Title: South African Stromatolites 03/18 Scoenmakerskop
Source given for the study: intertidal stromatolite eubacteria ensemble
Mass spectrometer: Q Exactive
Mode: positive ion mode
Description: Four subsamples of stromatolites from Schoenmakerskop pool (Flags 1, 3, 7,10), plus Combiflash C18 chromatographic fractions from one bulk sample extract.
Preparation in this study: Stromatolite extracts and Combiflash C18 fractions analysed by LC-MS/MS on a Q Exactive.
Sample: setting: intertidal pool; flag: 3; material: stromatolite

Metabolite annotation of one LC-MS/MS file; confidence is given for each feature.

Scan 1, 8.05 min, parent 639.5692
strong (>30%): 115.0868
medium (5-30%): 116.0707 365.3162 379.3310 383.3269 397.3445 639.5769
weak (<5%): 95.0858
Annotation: NAOrn 16:0/17:0, CCCCCCCCCCCCCCCC(=O)OC(CCCCCCCC)CCCCCCCC(=O)NC(CCCN)C(=O)O or a close isomer (C38H74N2O5, [M+H]+). Class: Carboxylic acids and derivatives. (p = 0.96)

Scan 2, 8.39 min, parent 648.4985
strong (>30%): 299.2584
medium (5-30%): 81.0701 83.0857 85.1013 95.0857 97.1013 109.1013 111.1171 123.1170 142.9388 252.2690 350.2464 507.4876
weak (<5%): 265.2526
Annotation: Likely formula C35H70NO7P ([M+H]+, ion C35H71NO7P+). Class: Glycerophospholipids. (p = 0.98)

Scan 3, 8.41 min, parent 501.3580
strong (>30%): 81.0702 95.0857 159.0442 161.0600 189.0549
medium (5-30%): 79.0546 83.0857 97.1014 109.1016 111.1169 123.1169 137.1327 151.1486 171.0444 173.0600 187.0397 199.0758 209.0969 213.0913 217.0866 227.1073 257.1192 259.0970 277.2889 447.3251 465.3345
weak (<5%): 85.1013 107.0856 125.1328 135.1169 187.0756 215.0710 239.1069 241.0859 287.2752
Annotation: Assigned ions: 189.0549 C11H9O3+, 95.0857 C7H11+, 81.0702 C6H9+. Ion formula C31H49O5+; adduct and structure open. Class: Prenol lipids. (p = 0.97)

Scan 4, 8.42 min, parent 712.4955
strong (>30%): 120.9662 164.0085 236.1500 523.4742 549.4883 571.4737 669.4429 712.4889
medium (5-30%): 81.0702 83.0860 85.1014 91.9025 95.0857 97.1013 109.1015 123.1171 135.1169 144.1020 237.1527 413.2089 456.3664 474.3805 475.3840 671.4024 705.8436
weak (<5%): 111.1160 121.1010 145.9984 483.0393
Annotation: Lipid: PE 34:4 (C39H70NO8P, [M+H]+). Sum composition; the individual chains are not resolved.

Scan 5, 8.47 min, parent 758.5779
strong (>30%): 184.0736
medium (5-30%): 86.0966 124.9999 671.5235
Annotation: Unassigned.

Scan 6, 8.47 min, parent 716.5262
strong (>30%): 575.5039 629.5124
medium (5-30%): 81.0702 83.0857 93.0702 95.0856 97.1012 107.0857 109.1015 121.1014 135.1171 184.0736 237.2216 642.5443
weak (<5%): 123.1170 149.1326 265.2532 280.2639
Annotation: Fragments: 575.5039 C37H67O4+, 121.1014 C9H13+, 95.0856 C7H11+, 81.0702 C6H9+. Ion formula C39H75NO8P+; adduct and structure open. Class: Glycerophospholipids. (p = 0.97)

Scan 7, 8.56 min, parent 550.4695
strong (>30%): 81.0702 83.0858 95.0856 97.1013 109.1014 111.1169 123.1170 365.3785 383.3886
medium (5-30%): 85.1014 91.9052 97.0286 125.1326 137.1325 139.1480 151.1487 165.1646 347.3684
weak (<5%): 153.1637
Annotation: Fragments: 109.1014 C8H13+, 97.1013 C7H13+, 95.0856 C7H11+, 81.0702 C6H9+. Likely formula C30H60O7 ([M+NH4]+, ion C30H64NO7+). Class: Fatty Acyls. (p = 0.97)

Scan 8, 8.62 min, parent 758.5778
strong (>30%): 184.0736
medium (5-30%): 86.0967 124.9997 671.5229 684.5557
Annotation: Unknown.

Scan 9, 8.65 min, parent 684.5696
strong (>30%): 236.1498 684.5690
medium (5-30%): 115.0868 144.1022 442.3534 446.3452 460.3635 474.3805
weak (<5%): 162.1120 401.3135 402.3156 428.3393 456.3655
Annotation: Unknown.

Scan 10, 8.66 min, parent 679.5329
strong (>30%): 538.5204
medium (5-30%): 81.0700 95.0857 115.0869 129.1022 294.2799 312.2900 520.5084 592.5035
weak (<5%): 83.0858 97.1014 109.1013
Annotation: Main product ions: 538.5204 C34H68NO3+, 312.2900 C19H38NO2+, 81.0700 C6H9+. Likely formula C36H75N2O7P ([M+H]+, ion C36H76N2O7P+). Class: Organic phosphoric acids and derivatives. (p = 0.93)

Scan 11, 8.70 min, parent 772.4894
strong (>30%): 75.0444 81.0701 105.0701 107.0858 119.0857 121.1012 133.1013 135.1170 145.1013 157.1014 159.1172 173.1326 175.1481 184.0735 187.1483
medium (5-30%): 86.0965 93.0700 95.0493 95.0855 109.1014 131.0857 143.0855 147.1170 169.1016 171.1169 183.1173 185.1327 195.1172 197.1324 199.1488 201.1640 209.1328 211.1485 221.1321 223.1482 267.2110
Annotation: Fragment formulas: 184.0735 C5H15NO4P+, 157.1014 C12H13+, 145.1013 C11H13+, 133.1013 C10H13+, 119.0857 C9H11+, 75.0444 C3H7O2+. phosphatidylcholine; PC 36:9; C44H70NO8P; [M+H]+.

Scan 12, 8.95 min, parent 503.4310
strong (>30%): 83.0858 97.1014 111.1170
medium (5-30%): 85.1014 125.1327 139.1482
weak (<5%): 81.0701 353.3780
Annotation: Ion formula C29H59O6+; adduct and structure open. Another ion of the same compound would help confirm this. (p = 0.95)

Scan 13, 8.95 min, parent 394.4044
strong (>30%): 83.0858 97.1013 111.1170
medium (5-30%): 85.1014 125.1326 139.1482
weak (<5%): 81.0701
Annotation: Peaks explained: 97.1013 C7H13+, 83.0858 C6H11+. Ion formula C26H52NO+; adduct and structure open. (p = 0.98)

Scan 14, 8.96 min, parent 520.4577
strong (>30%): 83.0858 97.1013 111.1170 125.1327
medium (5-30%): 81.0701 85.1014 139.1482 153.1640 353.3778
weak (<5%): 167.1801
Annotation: Likely formula C29H58O6 ([M+NH4]+, ion C29H62NO6+). (p = 0.94)

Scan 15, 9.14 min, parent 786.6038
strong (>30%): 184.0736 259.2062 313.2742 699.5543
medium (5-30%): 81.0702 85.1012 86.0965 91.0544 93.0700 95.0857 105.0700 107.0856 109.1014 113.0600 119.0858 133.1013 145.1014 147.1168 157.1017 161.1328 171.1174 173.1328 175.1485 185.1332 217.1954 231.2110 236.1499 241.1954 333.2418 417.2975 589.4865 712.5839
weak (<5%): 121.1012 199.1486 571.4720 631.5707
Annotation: PC 36:2, C44H84NO8P, [M+H]+; phosphatidylcholine by its class-specific fragments. Sum composition; the individual chains are not resolved.

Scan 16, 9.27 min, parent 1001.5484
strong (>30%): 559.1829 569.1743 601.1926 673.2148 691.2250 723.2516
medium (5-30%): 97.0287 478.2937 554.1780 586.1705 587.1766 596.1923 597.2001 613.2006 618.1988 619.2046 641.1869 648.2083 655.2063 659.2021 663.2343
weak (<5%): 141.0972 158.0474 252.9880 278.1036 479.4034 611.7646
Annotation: Not annotated.

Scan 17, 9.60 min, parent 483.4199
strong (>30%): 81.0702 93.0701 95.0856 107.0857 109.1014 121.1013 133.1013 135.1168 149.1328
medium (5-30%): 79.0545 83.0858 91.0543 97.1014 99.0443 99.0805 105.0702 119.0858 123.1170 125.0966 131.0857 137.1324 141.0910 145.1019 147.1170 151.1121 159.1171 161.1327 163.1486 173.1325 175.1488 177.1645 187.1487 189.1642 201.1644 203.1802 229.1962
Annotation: Level 3: related to the [M+H-2H2O]+ ion of Protopanaxadiol, CC(C)=CCCC(C)(O)C1CCC2(C)C1C(O)CC1C3(C)CCC(O)C(C)(C)C3CCC12C, with +C3H6O (+58.0419 Da). That gives C33H55O2+. Treat the relationship as a lead only.

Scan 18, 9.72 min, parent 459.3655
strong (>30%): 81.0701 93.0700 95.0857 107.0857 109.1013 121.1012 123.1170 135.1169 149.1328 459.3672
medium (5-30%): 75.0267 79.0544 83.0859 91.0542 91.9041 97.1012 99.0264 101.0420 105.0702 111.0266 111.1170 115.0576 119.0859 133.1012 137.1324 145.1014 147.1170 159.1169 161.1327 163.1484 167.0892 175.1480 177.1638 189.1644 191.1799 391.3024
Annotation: Fragment formulas: 135.1169 C10H15+, 121.1012 C9H13+, 109.1013 C8H13+, 107.0857 C8H11+, 95.0857 C7H11+, 81.0701 C6H9+. Level 3: related to the [M+H-H2O]+ ion of Protopanaxadiol, CC(C)=CCCC(C)(O)C1CCC2(C)C1C(O)CC1C3(C)CCC(O)C(C)(C)C3CCC12C, with +S -O (+15.9772 Da). Ion formula C30H51OS+. The formula is firmer than the structure.
